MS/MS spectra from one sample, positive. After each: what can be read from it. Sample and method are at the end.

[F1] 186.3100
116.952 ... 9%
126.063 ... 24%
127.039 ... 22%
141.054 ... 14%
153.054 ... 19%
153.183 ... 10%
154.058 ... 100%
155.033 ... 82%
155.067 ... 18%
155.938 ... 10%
No annotation. RT = 275 s

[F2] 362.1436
77.038 ... 3%
95.049 ... 28% "C6H7O+"
123.044 ... 35% "C7H7O2+"
132.053 ... 2%
140.046 ... 13% "C7H8O3+•"
155.070 ... 83% "C8H11O3+"
158.052 ... 3%
165.091 ... 2%
167.070 ... 3%
183.065 ... 100% "C9H11O4+ (C6H13NO5 lost)"
C15H24NO9+; most likely C15H20O9 as [M+NH4]+. No structure assigned. Likely class: Organooxygen compounds. RT = 283 s.
Chance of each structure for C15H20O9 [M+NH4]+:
  COc1cc(C=O)cc(OC)c1OC1OC(CO)C(O)C(O)C1O (in silico), p=0.16
  other, p=0.84

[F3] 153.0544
73.065 ... 36%
89.060 ... 19%
110.036 ... 17% "C6H6O2+•"
111.044 ... 17% "C6H7O2+ (C2H2O lost)"
117.935 ... 27%
125.060 ... 100% "C7H9O2+ (CO lost)"
135.102 ... 15%
135.945 ... 15%
139.039 ... 34% "C7H7O3+ (CH2 lost)"
153.054 ... 57% "C8H9O3+ precursor"
Ion formula C8H9O3+; adduct and structure open. Possibly formed in the source. RT = 280 s

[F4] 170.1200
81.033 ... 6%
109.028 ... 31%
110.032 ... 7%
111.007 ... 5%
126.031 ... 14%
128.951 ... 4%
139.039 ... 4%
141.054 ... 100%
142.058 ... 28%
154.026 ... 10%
No annotation. RT = 301 s

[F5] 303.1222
69.070 ... 6% "C5H9+"
107.049 ... 50% "C7H7O+ (C10H12O4 lost)"
137.059 ... 8% "C8H9O2+ (C9H10O3 lost)"
167.070 ... 100% "C9H11O3+ (C8H8O2 lost)"
168.074 ... 6%
208.883 ... 6%
213.091 ... 5% "C14H13O2+ (C3H6O3 lost)"
226.963 ... 13%
241.086 ... 5% "C15H13O3+ (C2H6O2 lost)"
271.095 ... 5% "C16H15O4+ (CH4O lost)"
C17H19O5+; most likely C17H18O5 as [M+H]+. No structure assigned. RT = 289 s

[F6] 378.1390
100.112 ... 34%
123.043 ... 11% "C7H7O2+"
137.059 ... 7% "C8H9O2+"
140.047 ... 66% "C7H8O3+•"
155.070 ... 77% "C8H11O3+"
181.049 ... 40% "C9H9O4+ (C6H15NO6 lost)"
194.787 ... 9%
199.060 ... 100% "C9H11O5+ (C6H13NO5 lost)"
329.781 ... 9%
373.268 ... 8%
Ion formula C15H24NO10+; adduct and structure open. Likely class: Tannins. RT = 295 s

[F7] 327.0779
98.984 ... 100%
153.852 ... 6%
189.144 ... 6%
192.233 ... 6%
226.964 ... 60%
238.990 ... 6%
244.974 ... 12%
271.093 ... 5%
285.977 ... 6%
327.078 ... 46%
Unassigned. RT = 287 s

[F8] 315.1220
91.054 ... 52% "C7H7+"
92.057 ... 31%
149.023 ... 19% "C8H5O3+ (C10H14O2 lost)"
149.059 ... 30% "C9H9O2+ (C9H10O3 lost)"
150.027 ... 19%
161.059 ... 32% "C10H9O2+ (C8H10O3 lost)"
223.074 ... 29% "C15H11O2+ (C3H8O3 lost)"
255.101 ... 34% "C16H15O3+ (C2H4O2 lost)"
283.096 ... 100% "C17H15O4+ (CH4O lost)"
315.124 ... 19% "C18H19O5+ precursor"
C18H19O5+; most likely C18H18O5 as [M+H]+. No structure assigned. RT = 285 s

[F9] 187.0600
101.964 ... 11%
105.935 ... 13%
116.952 ... 22%
117.959 ... 14%
127.039 ... 23% "C6H7O3+ (C2H4O2 lost)"
128.951 ... 18%
141.054 ... 13% "C7H9O3+ (CH2O2 lost)"
145.929 ... 23%
155.033 ... 100% "C7H7O4+ (CH4O lost)"
163.940 ... 20%
C8H11O5+; most likely C8H10O5 as [M+H]+. No structure assigned. RT = 264 s.
Chance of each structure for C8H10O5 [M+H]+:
  methyl 2-(3-methoxy-5-oxo-2H-furan-2-yl)acetate, COC(=O)CC1OC(=O)C=C1OC, p=0.32
  methyl 5-hydroxy-4,5-dimethyl-2-oxofuran-3-carboxylate, COC(=O)C1=C(C)C(C)(O)OC1=O, p=0.04
  other, p=0.64

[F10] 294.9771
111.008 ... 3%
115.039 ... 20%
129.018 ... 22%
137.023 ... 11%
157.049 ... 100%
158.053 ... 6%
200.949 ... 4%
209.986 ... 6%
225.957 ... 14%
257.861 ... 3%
Unknown. RT = 265 s

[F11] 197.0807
91.054 ... 5% "C7H7+ (C3H6O4 lost)"
109.064 ... 36% "C7H9O+ (C3H4O3 lost)"
124.041 ... 4%
131.030 ... 4%
133.029 ... 15% "C8H5O2+ (C2H8O2 lost)"
133.995 ... 6%
137.059 ... 100% "C8H9O2+ (C2H4O2 lost)"
137.842 ... 4%
165.054 ... 22% "C9H9O3+ (CH4O lost)"
197.081 ... 8% "C10H13O4+ precursor"
Ion formula C10H13O4+; adduct and structure open. RT = 296 s

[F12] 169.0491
109.028 ... 29% "C6H5O2+ (C2H4O2 lost)"
126.031 ... 14% "C6H6O3+•"
137.851 ... 7%
141.054 ... 100% "C7H9O3+ (CO lost)"
142.058 ... 7%
146.061 ... 9%
154.026 ... 10%
162.826 ... 6%
166.935 ... 8%
169.049 ... 61% "C8H9O4+ precursor"
C8H9O4+; most likely C8H8O4 as [M+H]+. No structure assigned. RT = 301 s.
Chance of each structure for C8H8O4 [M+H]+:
  2,6-Dimethoxyquinone, COC1=CC(=O)C=C(OC)C1=O, p=0.34
  (4-methoxy-6-oxocyclohexa-1,3-dien-1-yl) formate, COC1=CC=C(OC=O)C(=O)C1, p=0.05
  other, p=0.61

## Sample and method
Listed for the study as a whole: Bacteria, Fungi
Mass spectrometer: Q Exactive Plus
Material: wood shavings extract
Method: reverse phase LC-MS/MS, Q Exactive Plus
Extract: 50% methanol soak
Data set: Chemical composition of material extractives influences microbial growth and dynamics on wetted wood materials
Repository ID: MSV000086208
